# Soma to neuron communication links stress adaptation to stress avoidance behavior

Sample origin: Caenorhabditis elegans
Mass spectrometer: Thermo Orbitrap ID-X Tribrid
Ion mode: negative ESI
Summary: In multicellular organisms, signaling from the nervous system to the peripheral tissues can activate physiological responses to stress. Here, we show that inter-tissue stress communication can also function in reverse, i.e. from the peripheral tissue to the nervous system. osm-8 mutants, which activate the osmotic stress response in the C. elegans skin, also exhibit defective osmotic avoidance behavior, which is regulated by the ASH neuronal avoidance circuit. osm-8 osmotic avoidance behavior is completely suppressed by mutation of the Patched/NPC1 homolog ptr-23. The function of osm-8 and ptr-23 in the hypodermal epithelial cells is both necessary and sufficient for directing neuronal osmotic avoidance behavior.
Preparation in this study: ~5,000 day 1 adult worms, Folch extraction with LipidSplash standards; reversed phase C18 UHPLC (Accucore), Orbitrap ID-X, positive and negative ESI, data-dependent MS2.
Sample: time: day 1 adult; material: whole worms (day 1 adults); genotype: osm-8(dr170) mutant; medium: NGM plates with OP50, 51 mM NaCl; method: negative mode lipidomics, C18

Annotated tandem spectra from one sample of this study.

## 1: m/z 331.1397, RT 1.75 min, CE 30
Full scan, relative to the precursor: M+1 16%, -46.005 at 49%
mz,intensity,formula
59.014,100,C2H3O2-
271.121,13,
105.027,7,
87.009,7,C3H3O3-
Result: Composition C15H23O8-; not identified further. Estimated probability 0.99.

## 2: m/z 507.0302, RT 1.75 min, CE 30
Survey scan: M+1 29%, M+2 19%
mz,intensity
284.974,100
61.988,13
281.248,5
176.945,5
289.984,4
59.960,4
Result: Unknown.

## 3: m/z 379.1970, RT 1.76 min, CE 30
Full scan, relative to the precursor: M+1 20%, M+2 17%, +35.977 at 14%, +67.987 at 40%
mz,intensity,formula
57.035,100,C3H5O-
59.014,98,C2H3O2-
97.066,97,C6H9O-
371.282,74,
Result: Composition C17H31O9-; not identified further. This ion alone may not settle the call. Estimated probability 0.94.

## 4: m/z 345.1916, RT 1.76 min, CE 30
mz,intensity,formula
59.014,100,C2H3O2-
87.009,20,C3H3O3-
73.030,16,C3H5O2-
57.020,14,
Result: Composition C17H29O7-; not identified further. Estimated probability 0.93.

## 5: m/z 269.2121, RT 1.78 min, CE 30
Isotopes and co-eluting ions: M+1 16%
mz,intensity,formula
269.212,100,precursor
72.993,2,C2HO3-
59.014,2,C2H3O2-
143.071,2,C7H11O3-
225.222,1,C15H29O- (CO2 lost)
87.008,1,C3H3O3-
57.034,1,C3H5O-
225.150,1,C13H21O3- (C3H8 lost)
113.060,1,C6H9O2-
129.055,1,C6H9O3-
73.029,1,C3H5O2-
99.045,1,C5H7O2-
225.186,1,C14H25O2- (C2H4O lost)
97.066,1,C6H9O-
181.124,1,C11H17O2- (C5H12O lost)
139.077,1,C8H11O2-
251.165,1,
251.201,1,C16H27O2- (H2O lost)
Result: Likely formula C16H30O3 ([M-H]-, ion C16H29O3-). Estimated probability 0.87.

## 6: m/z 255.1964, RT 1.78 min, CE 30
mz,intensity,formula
255.196,100,precursor
87.008,9,C3H3O3-
211.134,7,C12H19O3- (C3H8 lost)
92.012,6,
130.116,6,
Result: Composition C15H27O3-; not identified further. Estimated probability 0.95.

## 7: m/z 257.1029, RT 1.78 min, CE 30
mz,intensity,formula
257.103,100,precursor
87.009,72,C3H3O3-
59.014,42,C2H3O2-
57.035,41,C3H5O-
153.092,39,C9H13O2-
239.165,35,
70.999,34,
Result: Composition C12H17O6-; not identified further. Estimated probability 0.99.

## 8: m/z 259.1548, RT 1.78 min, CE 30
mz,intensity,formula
87.009,100,C3H3O3-
59.014,80,C2H3O2-
259.153,48,precursor
99.045,25,C5H7O2-
226.817,22,
218.024,19,
Result: Composition C13H23O5-; not identified further. Estimated probability 0.98.

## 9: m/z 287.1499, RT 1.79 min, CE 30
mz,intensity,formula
59.014,100,C2H3O2-
87.008,23,C3H3O3-
287.151,20,precursor
129.055,13,C6H9O3-
142.929,13,
Result: Composition C14H23O6-; not identified further. Estimated probability 0.96.

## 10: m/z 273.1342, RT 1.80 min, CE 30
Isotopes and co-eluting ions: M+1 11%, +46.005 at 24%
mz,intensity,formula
273.135,100,precursor
59.014,84,C2H3O2-
213.078,82,C10H13O5- (C3H8O lost)
87.009,38,C3H3O3-
57.035,23,C3H5O-
113.061,23,C6H9O2-
118.122,21,
168.974,21,
Result: Composition C13H21O6-; not identified further. Estimated probability 1.00.

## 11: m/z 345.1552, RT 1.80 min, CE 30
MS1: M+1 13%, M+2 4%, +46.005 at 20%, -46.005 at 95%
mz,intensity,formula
59.014,100,C2H3O2-
87.009,48,C3H3O3-
345.157,35,precursor
153.092,16,C9H13O2-
217.915,14,
Result: Composition C16H25O8-; not identified further. Estimated probability 0.90.

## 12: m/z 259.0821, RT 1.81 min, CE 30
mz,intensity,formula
87.009,100,C3H3O3-
59.014,98,C2H3O2-
259.084,53,precursor
57.034,34,C3H5O-
111.082,23,C7H11O-
Result: Composition C11H15O7-; not identified further. Estimated probability 0.99.
